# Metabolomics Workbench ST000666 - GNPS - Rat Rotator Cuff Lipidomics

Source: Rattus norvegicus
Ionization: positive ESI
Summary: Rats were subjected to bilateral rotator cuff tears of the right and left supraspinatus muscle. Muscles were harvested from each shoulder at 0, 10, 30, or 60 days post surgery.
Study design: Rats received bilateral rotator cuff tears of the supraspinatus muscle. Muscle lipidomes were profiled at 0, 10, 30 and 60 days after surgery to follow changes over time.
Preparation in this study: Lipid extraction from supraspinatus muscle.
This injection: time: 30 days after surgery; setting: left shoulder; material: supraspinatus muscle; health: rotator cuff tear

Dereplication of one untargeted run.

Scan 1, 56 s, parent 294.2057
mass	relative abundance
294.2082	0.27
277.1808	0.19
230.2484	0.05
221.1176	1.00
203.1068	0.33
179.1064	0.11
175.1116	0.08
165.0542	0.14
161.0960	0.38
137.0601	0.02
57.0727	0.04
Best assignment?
Composition C17H28NO3+; not identified further.
Fragment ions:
294.2082 C17H28NO3+ (precursor)
277.1808 C17H25O3+
221.1176 C13H17O3+
179.1064 C11H15O2+
175.1116 C12H15O+
165.0542 C9H9O3+
161.0960 C11H13O+

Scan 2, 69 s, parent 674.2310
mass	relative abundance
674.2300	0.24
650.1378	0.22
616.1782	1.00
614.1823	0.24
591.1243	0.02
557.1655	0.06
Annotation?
Not annotated.

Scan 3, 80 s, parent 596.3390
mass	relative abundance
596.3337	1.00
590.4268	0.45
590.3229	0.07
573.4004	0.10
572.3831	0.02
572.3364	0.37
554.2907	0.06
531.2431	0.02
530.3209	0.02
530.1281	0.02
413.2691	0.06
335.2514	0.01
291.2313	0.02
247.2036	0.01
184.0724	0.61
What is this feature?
No annotation.

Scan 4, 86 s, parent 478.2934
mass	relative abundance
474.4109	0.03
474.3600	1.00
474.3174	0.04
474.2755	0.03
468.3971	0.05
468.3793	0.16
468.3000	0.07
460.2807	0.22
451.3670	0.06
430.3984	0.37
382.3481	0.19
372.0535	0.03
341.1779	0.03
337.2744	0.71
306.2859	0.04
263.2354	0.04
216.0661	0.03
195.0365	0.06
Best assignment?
Level 3: LPE 18:2 | C23H44NO7P | [M+H]+.
Fragment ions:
460.2807 C23H43NO6P+
337.2744 C21H37O3+

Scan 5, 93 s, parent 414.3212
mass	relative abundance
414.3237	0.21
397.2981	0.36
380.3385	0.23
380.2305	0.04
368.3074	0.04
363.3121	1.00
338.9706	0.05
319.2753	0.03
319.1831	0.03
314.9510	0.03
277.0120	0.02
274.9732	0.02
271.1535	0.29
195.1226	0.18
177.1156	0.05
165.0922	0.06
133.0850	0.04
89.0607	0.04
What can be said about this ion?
Not annotated.

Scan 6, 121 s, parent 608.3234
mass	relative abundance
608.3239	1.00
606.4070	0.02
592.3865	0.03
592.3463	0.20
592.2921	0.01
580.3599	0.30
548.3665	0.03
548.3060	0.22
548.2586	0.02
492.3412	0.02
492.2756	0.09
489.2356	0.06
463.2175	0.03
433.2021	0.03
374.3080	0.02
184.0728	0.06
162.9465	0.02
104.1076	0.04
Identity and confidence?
Not annotated.

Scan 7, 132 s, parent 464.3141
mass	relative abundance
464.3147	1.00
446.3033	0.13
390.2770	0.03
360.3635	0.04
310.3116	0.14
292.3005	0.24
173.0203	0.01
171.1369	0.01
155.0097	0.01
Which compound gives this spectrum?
Lipid LPE O-18:2 (C23H46NO6P, [M+H]+); chains and positions are not fixed.
Fragment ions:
464.3147 C23H47NO6P+ (precursor)
446.3033 C23H45NO5P+
390.2770 C20H41NO4P+
310.3116 C20H40NO+
292.3005 C20H38N+

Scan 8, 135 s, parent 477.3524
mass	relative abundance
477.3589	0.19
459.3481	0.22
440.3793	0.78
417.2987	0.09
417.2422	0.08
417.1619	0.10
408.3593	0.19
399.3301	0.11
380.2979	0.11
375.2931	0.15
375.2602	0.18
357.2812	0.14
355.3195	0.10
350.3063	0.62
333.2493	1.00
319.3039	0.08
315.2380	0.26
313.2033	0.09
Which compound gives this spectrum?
Unknown.
